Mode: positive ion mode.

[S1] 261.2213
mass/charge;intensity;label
67.0542;0.12;C5H7+
79.0541;0.26;C6H7+
81.0698;0.19;C6H9+
85.0647;0.09;C5H9O+
91.0541;0.17;C7H7+
93.0699;0.34;C7H9+
95.0854;0.18;C7H11+
105.0695;0.11;C8H9+
107.0853;0.19;C8H11+
121.1009;0.33;C9H13+
131.0852;0.17;C10H11+
135.1161;0.14;C10H15+
145.1006;0.12;C11H13+
147.1164;0.13;C11H15+
149.1326;0.09;C11H17+
159.1166;0.10;C12H15+
161.1321;0.10;C12H17+
163.1476;0.27;C12H19+ (loss of C6H10O)
173.1327;0.11;C13H17+ (loss of C5H12O)
177.1638;0.16;C13H21+ (loss of C5H8O)
243.2103;0.65;C18H27+ (loss of H2O)
261.2209;1.00;C18H29O+ (precursor)
Best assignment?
Ion formula C18H29O+; adduct and structure open. Retention 479 s.

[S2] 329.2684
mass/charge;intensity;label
55.0544;0.31;C4H7+
57.0700;0.21;C4H9+
67.0542;0.36;C5H7+
69.0698;0.46;C5H9+
79.0541;0.18;C6H7+
81.0697;0.57;C6H9+
83.0853;0.41;C6H11+
93.0698;0.28;C7H9+
95.0854;0.41;C7H11+
97.0645;0.16;C6H9O+
97.1010;0.28;C7H13+
107.0854;0.28;C8H11+
109.1011;0.19;C8H13+
121.1009;0.59;C9H13+
123.1165;0.15;C9H15+
135.1165;0.41;C10H15+
149.1321;0.19;C11H17+
219.2101;0.67;C16H27+
237.2206;1.00;C16H29O+ (loss of C3H8O3)
255.2318;0.24;C16H31O2+ (loss of C3H6O2)
311.2574;0.79;C19H35O3+ (loss of H2O)
329.2691;0.26;C19H37O4+ (precursor)
What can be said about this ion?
C19H37O4+; most likely C19H36O4 as [M+H]+. No structure assigned. Class: Glycerolipids. Retention 486 s.

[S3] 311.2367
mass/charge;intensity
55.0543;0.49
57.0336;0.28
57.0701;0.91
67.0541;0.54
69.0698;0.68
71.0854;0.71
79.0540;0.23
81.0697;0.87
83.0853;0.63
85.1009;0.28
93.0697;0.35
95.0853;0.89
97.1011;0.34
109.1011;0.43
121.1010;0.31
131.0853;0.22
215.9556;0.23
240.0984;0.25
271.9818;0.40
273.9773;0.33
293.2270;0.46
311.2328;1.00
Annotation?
No annotation. Retention 489 s.

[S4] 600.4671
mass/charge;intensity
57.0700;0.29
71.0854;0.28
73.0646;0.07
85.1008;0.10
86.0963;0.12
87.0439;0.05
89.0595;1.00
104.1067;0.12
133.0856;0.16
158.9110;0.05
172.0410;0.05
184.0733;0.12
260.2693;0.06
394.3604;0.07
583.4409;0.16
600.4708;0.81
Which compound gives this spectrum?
Unassigned. Retention 493 s.

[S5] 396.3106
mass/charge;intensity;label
55.0544;0.20;C4H7+
67.0542;0.53;C5H7+
69.0698;0.33;C5H9+
79.0540;0.17;C6H7+
81.0697;0.69;C6H9+
83.0853;0.21;C6H11+
91.0540;0.12;C7H7+
93.0697;0.23;C7H9+
95.0853;0.55;C7H11+
107.0854;0.15;C8H11+
109.1009;0.25;C8H13+
114.1274;0.13;
121.1008;0.20;C9H13+
123.1164;0.18;C9H15+
133.1010;0.18;C10H13+
135.1167;0.12;C10H15+
147.1165;0.13;C11H15+
245.2256;0.51;C18H29+
263.2361;0.68;C18H31O+
322.2728;0.25;
337.2726;0.41;C21H37O3+ (loss of C2H5NO)
396.3102;1.00;C23H42NO4+ (precursor)
Best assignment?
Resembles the [M+CH3CN+H]+ spectrum of Nephromopsic acid (CCCCCCCCCCCCCC1OC(=O)C(C)C1C(=O)O, m/z 368.2795); the precursor differs by +C2H4. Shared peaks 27, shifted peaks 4. That gives C21H38O4 ([M+CH3CN+H]+). Most simply C2H4 more (chain two carbons longer, or two methyls), position undetermined. The formula is firmer than the structure. Retention 498 s.

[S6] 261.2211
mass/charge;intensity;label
67.0542;0.20;C5H7+
79.0541;0.22;C6H7+
81.0697;0.31;C6H9+
91.0540;0.23;C7H7+
93.0698;0.39;C7H9+
95.0853;0.26;C7H11+
105.0697;0.15;C8H9+
107.0853;0.31;C8H11+
119.0853;0.16;C9H11+
121.1010;0.26;C9H13+
131.0854;0.34;C10H11+
133.1008;0.16;C10H13+
135.1163;0.19;C10H15+
145.1008;0.28;C11H13+
147.1165;0.19;C11H15+
159.1165;0.20;C12H15+
161.1324;0.17;C12H17+
163.1480;0.21;C12H19+ (loss of C6H10O)
173.1318;0.23;C13H17+ (loss of C5H12O)
187.1470;0.16;C14H19+ (loss of C4H10O)
243.2102;0.92;C18H27+ (loss of H2O)
261.2207;1.00;C18H29O+ (precursor)
Best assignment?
Ion formula C18H29O+; adduct and structure open. Retention 500 s.

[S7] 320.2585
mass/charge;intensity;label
55.0544;0.05;C4H7+
67.0542;0.11;C5H7+
69.0698;0.07;C5H9+
79.0541;0.06;C6H7+
81.0698;0.16;C6H9+
82.0648;0.05;
83.0853;0.05;C6H11+
91.0540;0.03;C7H7+
93.0697;0.08;C7H9+
94.0648;0.04;
95.0853;0.14;C7H11+
107.0853;0.05;C8H11+
109.1010;0.08;C8H13+
119.0854;0.04;C9H11+
121.1006;0.06;C9H13+
123.1165;0.04;
135.1165;0.04;C10H15+
136.1116;0.05;
243.2094;0.07;C18H27+ (loss of C2H7NO2)
261.2206;0.10;C18H29O+ (loss of C2H5NO)
279.2310;0.16;C18H31O2+ (loss of C2H3N)
320.2577;1.00;C20H34NO2+ (precursor)
Which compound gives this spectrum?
Level 3: related to the [M+CH3CN+H]+ ion of Protolichesterinic acid, C=C1C(=O)OC(CCCCCCCCCCCCC)C1C(=O)O, with -CH2O2 (-46.0055 Da). (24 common, 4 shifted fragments) So [M+CH3CN+H]+ of C18H30O2. The link is tentative. Retention 501 s.

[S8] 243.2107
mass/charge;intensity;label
67.0543;0.12;C5H7+
71.0856;0.06;C5H11+
79.0538;0.06;C6H7+
81.0697;0.10;C6H9+
91.0542;0.10;C7H7+
95.0854;0.12;C7H11+
105.0698;0.06;C8H9+
109.1012;0.08;C8H13+
117.0695;0.07;C9H9+
121.1014;0.08;C9H13+
131.0852;0.25;C10H11+
145.1007;0.19;C11H13+ (loss of C7H14)
159.1165;0.16;C12H15+ (loss of C6H12)
161.1324;0.13;C12H17+ (loss of C6H10)
173.1321;0.24;C13H17+ (loss of C5H10)
187.1475;0.08;C14H19+ (loss of C4H8)
201.1623;0.07;
243.2099;1.00;C18H27+ (precursor)
Which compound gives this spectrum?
Ion formula C18H27+; adduct and structure open. Co-elutes with S6, which gives this ion as a fragment: possibly formed in the source. Retention 502 s.

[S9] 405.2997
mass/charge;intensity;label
55.0544;0.07;C4H7+
67.0542;0.18;C5H7+
79.0541;0.14;C6H7+
81.0698;0.18;C6H9+
91.0542;0.18;C7H7+
93.0698;0.17;C7H9+
95.0854;0.16;C7H11+
105.0696;0.13;C8H9+
107.0853;0.07;C8H11+
117.0695;0.08;C9H9+
119.0854;0.11;C9H11+
121.1009;0.08;C9H13+
131.0852;0.14;C10H11+
133.1008;0.10;C10H13+
145.1006;0.11;C11H13+
159.1163;0.07;C12H15+
169.1006;0.08;C13H13+
271.2416;0.10;C20H31+
295.2423;0.19;C22H31+
313.2521;0.41;C22H33O+ (loss of C3H8O3)
387.2883;0.10;C25H39O3+ (loss of H2O)
405.2990;1.00;C25H41O4+ (precursor)
Identity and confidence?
Ion formula C25H41O4+; adduct and structure open. Retention 507 s.

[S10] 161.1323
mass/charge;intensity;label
55.0544;0.08;C4H7+
67.0543;0.15;C5H7+ (loss of C7H10)
68.0494;0.06;
79.0290;0.08;
79.0541;0.10;C6H7+ (loss of C6H10)
81.0698;0.15;C6H9+ (loss of C6H8)
88.0213;0.12;
91.0541;0.82;C7H7+ (loss of C5H10)
93.0446;0.07;
93.0696;0.08;C7H9+ (loss of C5H8)
95.0854;0.08;C7H11+ (loss of C5H6)
105.0697;0.42;C8H9+ (loss of C4H8)
116.0528;0.07;
117.0692;0.06;C9H9+ (loss of C3H8)
119.0853;0.75;C9H11+ (loss of C3H6)
120.0552;0.37;
121.0632;0.10;
133.1010;0.23;C10H13+ (loss of C2H4)
161.1320;1.00;C12H17+ (precursor)
Best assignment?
Ion formula C12H17+; adduct and structure open. Retention 508 s.

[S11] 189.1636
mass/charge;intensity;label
69.0697;0.03;
91.0542;0.04;C7H7+ (loss of C7H14)
95.0853;0.02;
105.0696;0.05;C8H9+ (loss of C6H12)
106.9043;0.12;
119.0853;1.00;C9H11+ (loss of C5H10)
133.1009;0.15;C10H13+ (loss of C4H8)
147.1167;0.05;C11H15+ (loss of C3H6)
147.9310;0.05;
148.0867;0.02;
189.1634;0.17;C14H21+ (precursor)
Identity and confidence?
Ion formula C14H21+; adduct and structure open. Retention 514 s.
Possible structures for C14H22O [M+H-H2O]+ (probability): C=CC=CC=CC=CC(O)CCCCC (in silico) (0.05); something else (0.95)

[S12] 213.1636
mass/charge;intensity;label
55.0543;0.03;C4H7+
69.0698;0.06;C5H9+
79.0541;0.04;C6H7+
81.0699;0.05;C6H9+
83.0857;0.04;C6H11+
88.0756;0.17;
93.0695;0.07;C7H9+
105.0697;0.09;C8H9+
107.0856;0.05;C8H11+
119.0852;0.07;C9H11+ (loss of C7H10)
121.1007;0.05;C9H13+ (loss of C7H8)
128.0612;0.04;
131.0854;0.04;C10H11+ (loss of C6H10)
142.0776;0.06;C11H10+•
143.0851;0.24;C11H11+ (loss of C5H10)
145.1010;0.06;C11H13+ (loss of C5H8)
156.0931;0.04;
157.1008;0.52;C12H13+ (loss of C4H8)
171.1166;0.18;C13H15+ (loss of C3H6)
185.1327;0.04;C14H17+ (loss of C2H4)
198.1403;0.06;C15H18+•
213.1633;1.00;C16H21+ (precursor)
What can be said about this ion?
Ion formula C16H21+; adduct and structure open. Retention 514 s.

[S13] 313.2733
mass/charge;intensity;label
55.0544;0.09;C4H7+
57.0337;0.24;C3H5O+
57.0700;0.76;C4H9+
67.0542;0.15;C5H7+
69.0699;0.11;C5H9+
71.0855;0.49;C5H11+
81.0697;0.20;C6H9+
83.0853;0.17;C6H11+
85.1010;0.24;C6H13+
89.0596;0.03;
91.0539;0.04;C7H7+
95.0853;0.28;C7H11+
97.1011;0.05;C7H13+
99.1156;0.03;
103.0756;0.03;
109.1015;0.12;C8H13+
121.1008;0.02;
123.1164;0.04;C9H15+
166.0136;0.02;
239.2366;0.04;C16H31O+ (loss of C3H6O2)
257.2473;0.03;
313.2736;1.00;C19H37O3+ (precursor)
What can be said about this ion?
Ion formula C19H37O3+; adduct and structure open. Retention 515 s.

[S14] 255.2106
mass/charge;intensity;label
55.0545;0.42;C4H7+
57.0701;0.58;C4H9+
69.0698;0.88;C5H9+
71.0854;0.45;C5H11+
81.0698;0.53;C6H9+
83.0854;0.56;C6H11+
85.1009;0.24;C6H13+
93.0698;0.28;C7H9+
95.0853;0.34;C7H11+
97.1012;0.37;C7H13+
107.0854;0.38;C8H11+
109.1009;0.22;C8H13+
121.1009;0.31;C9H13+
135.1168;0.33;C10H15+
149.1320;0.31;C11H17+
157.1008;0.20;C12H13+ (loss of C7H14)
171.1161;0.28;C13H15+ (loss of C6H12)
185.1323;0.32;C14H17+ (loss of C5H10)
199.1472;0.24;C15H19+ (loss of C4H8)
219.2101;0.42;
237.2212;0.24;
255.2099;1.00;C19H27+ (precursor)
What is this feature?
Tentative composition C19H27+. Retention 515 s.

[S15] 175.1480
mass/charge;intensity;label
55.0544;0.04;C4H7+
69.0698;0.11;C5H9+
81.0698;0.07;C6H9+ (loss of C7H10)
91.0540;0.11;C7H7+ (loss of C6H12)
92.9034;0.04;
93.0446;0.03;
93.0696;0.05;C7H9+ (loss of C6H10)
95.0855;0.05;C7H11+ (loss of C6H8)
105.0696;0.47;C8H9+ (loss of C5H10)
107.0854;0.04;C8H11+ (loss of C5H8)
119.0853;0.45;C9H11+ (loss of C4H8)
131.0855;0.06;C10H11+ (loss of C3H8)
133.1008;0.43;C10H13+ (loss of C3H6)
133.9298;0.04;
134.0708;0.04;
135.0786;0.05;
145.1006;0.07;C11H13+ (loss of C2H6)
147.1164;0.17;C11H15+ (loss of C2H4)
157.0425;0.34;
159.1171;0.04;C12H15+ (loss of CH4)
160.1237;0.05;
175.1478;1.00;C13H19+ (precursor)
What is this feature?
Ion formula C13H19+; adduct and structure open. Retention 515 s.
Possible structures for C13H20O [M+H-H2O]+ (probability): 2,5,5-trimethyl-1,3,6,7-tetrahydronaphthalen-2-ol, CC1(O)CC=C2C(=CCCC2(C)C)C1 (0.12); CC1=CC2=CC(O)CC(C)(C)C2CC1 (in silico) (0.03); something else (0.85)

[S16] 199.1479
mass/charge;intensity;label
55.0544;0.16;C4H7+
57.0699;0.08;C4H9+
69.0698;0.16;C5H9+
74.0963;0.36;
81.0699;0.11;C6H9+
83.0852;0.21;C6H11+
93.0699;0.11;C7H9+
95.0854;0.07;C7H11+
97.1011;0.12;C7H13+
100.0755;0.10;
105.0698;0.06;C8H9+ (loss of C7H10)
107.0854;0.14;C8H11+ (loss of C7H8)
119.0853;0.10;C9H11+ (loss of C6H8)
121.1007;0.10;C9H13+ (loss of C6H6)
142.0773;0.08;C11H10+•
143.0852;0.27;C11H11+ (loss of C4H8)
157.1008;0.40;C12H13+ (loss of C3H6)
163.1476;0.18;
170.1082;0.07;C13H14+•
171.1163;0.22;C13H15+ (loss of C2H4)
184.1247;0.09;C14H16+•
199.1478;1.00;C15H19+ (precursor)
Which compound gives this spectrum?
Ion formula C15H19+; adduct and structure open. Possibly an in-source product of S14. Retention 516 s.

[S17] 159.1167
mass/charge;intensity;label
50.9621;0.01;
53.9917;0.01;
66.0339;0.04;
72.0445;0.02;
91.0540;0.07;C7H7+ (loss of C5H8)
105.0697;0.11;C8H9+ (loss of C4H6)
113.0243;0.02;
113.1151;0.03;
117.0697;0.09;C9H9+ (loss of C3H6)
118.0398;0.02;
119.0851;0.07;C9H11+ (loss of C3H4)
129.0696;0.05;C10H9+ (loss of C2H6)
130.0776;0.03;C10H10+•
131.0853;0.23;C10H11+ (loss of C2H4)
144.0930;0.22;C11H12+•
157.1008;0.04;
159.1164;1.00;C12H15+ (precursor)
Annotation?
Ion formula C12H15+; adduct and structure open. Possibly formed in the source. Retention 517 s.

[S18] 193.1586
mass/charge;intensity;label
57.0337;0.08;C3H5O+
67.0542;0.29;C5H7+
69.0699;0.11;C5H9+
71.0491;0.11;C4H7O+
79.0541;0.12;C6H7+
81.0697;0.42;C6H9+
91.0541;0.20;C7H7+
93.0697;0.27;C7H9+
95.0491;0.09;C6H7O+ (loss of C7H14)
95.0854;0.60;C7H11+ (loss of C6H10O)
105.0698;0.25;C8H9+ (loss of C5H12O)
107.0852;0.28;C8H11+ (loss of C5H10O)
109.0646;0.30;C7H9O+ (loss of C6H12)
109.1009;0.31;C8H13+ (loss of C5H8O)
119.0853;0.35;C9H11+ (loss of C4H10O)
121.1008;0.11;C9H13+ (loss of C4H8O)
133.1010;0.32;C10H13+ (loss of C3H8O)
135.1168;0.20;C10H15+ (loss of C3H6O)
147.1162;0.17;C11H15+ (loss of C2H6O)
149.1321;0.13;C11H17+ (loss of C2H4O)
175.1478;0.80;C13H19+ (loss of H2O)
193.1585;1.00;C13H21O+ (precursor)
Identity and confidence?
Ion formula C13H21O+; adduct and structure open. Retention 518 s.

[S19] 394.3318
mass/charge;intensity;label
67.0541;0.09;C5H7+
81.0697;0.12;C6H9+
86.0962;1.00;C5H12N+
87.9904;0.05;
95.0856;0.10;C7H11+
121.1009;0.06;C9H13+
132.1017;0.66;C6H14NO2+
171.9682;0.05;
195.1225;0.06;
348.3258;0.12;C23H42NO+ (loss of CH2O2)
394.3317;0.18;C24H44NO3+ (precursor)
Which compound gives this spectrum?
C24H43NO3, seen as [M+H]+: FA 18:2 amide of leucine. The chain is known only by its carbons and double bonds. Retention 521 s.

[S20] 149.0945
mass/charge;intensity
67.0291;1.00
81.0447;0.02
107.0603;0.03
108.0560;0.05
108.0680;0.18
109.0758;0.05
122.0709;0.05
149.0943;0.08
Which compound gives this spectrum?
No confident match or formula. Retention 535 s.

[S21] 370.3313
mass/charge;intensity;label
57.0700;0.07;C4H9+
61.9443;0.03;
63.0349;0.03;
67.0544;0.04;
69.0699;0.03;
70.9365;0.02;
81.0699;0.04;
86.0962;1.00;C5H12N+
95.0852;0.06;C7H11+
132.1015;0.72;C6H14NO2+
324.3266;0.06;
352.3215;0.05;C22H42NO2+ (loss of H2O)
370.3309;0.19;C22H44NO3+ (precursor)
What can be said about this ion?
C22H44NO3+; most likely C22H43NO3 as [M+H]+. No structure assigned. Retention 536 s.
Possible structures for C22H43NO3 [M+H]+ (probability): Leu-C16:0, CCCCCCCCCCCCCCCC(=O)NC(CC(C)C)C(=O)O (0.30); N-Palmitoyl isoleucine, CCCCCCCCCCCCCCCC(=O)NC(C(=O)O)C(C)CC (0.09); something else (0.61)

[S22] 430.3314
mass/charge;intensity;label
107.0496;0.02;
120.0806;1.00;C8H10N+
131.0491;0.04;
166.0857;0.34;C9H12NO2+
287.2057;0.02;
430.3308;0.14;C27H44NO3+ (precursor)
Which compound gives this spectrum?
C27H44NO3+; most likely C27H43NO3 as [M+H]+. No structure assigned. Retention 537 s.

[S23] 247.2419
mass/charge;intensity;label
55.0544;0.08;C4H7+
57.0701;0.05;C4H9+
67.0542;0.29;C5H7+
69.0700;0.16;C5H9+
79.0541;0.22;C6H7+
81.0698;0.38;C6H9+
83.0854;0.11;C6H11+
93.0698;0.39;C7H9+
95.0854;0.38;C7H11+
97.1008;0.05;C7H13+
107.0854;0.33;C8H11+
109.1011;0.23;C8H13+
121.1010;0.58;C9H13+
123.1168;0.10;C9H15+
135.1165;0.44;C10H15+
137.1323;0.06;C10H17+
149.1322;0.23;C11H17+ (loss of C7H14)
151.1479;0.07;C11H19+ (loss of C7H12)
163.1481;0.19;C12H19+ (loss of C6H12)
177.1633;0.14;C13H21+ (loss of C5H10)
191.1791;0.05;C14H23+ (loss of C4H8)
247.2416;1.00;C18H31+ (precursor)
What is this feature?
Ion formula C18H31+; adduct and structure open. Retention 540 s.

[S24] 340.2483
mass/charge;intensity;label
55.0544;0.48;C4H7+
57.0700;0.21;C4H9+
60.0445;1.00;C2H6NO+
67.0543;0.45;C5H7+
69.0699;0.86;C5H9+
79.0542;0.20;C6H7+
81.0697;0.69;C6H9+
83.0854;0.55;C6H11+
93.0698;0.26;C7H9+
95.0853;0.66;C7H11+
97.1010;0.34;C7H13+
105.0696;0.18;C8H9+
107.0856;0.19;C8H11+
109.1011;0.38;C8H13+
133.1009;0.17;C10H13+
142.1588;0.40;C9H20N+
154.1224;0.20;C9H16NO+
278.2470;0.29;C18H32NO+ (loss of CH2O3)
280.2629;0.67;
298.2735;0.91;
322.2379;0.59;C19H32NO3+ (loss of H2O)
340.2483;0.31;C19H34NO4+ (precursor)
What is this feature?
Ion formula C19H34NO4+; adduct and structure open. Retention 543 s.

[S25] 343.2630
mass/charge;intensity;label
67.0543;0.19;C5H7+
79.0542;0.15;C6H7+
81.0697;0.22;C6H9+
91.0542;0.23;C7H7+
93.0698;0.24;C7H9+
95.0854;0.17;C7H11+
105.0698;0.17;C8H9+
107.0857;0.14;C8H11+
109.1009;0.08;C8H13+
117.0697;0.12;C9H9+
119.0853;0.17;C9H11+
121.1007;0.14;C9H13+
131.0854;0.23;C10H11+
133.1009;0.16;C10H13+
145.1014;0.10;C11H13+
147.1163;0.11;C11H15+
159.1164;0.15;C12H15+
175.1473;0.10;C13H19+
293.2266;0.10;C22H29+ (loss of CH6O2)
311.2368;0.14;C22H31O+ (loss of CH4O)
325.2572;0.11;
343.2622;1.00;C23H35O2+ (precursor)
Which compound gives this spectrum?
Ion formula C23H35O2+; adduct and structure open. Class: Fatty Acyls. Retention 544 s.

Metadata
Sample origin: Mus musculus
Mass spectrometer: Q Exactive
Project: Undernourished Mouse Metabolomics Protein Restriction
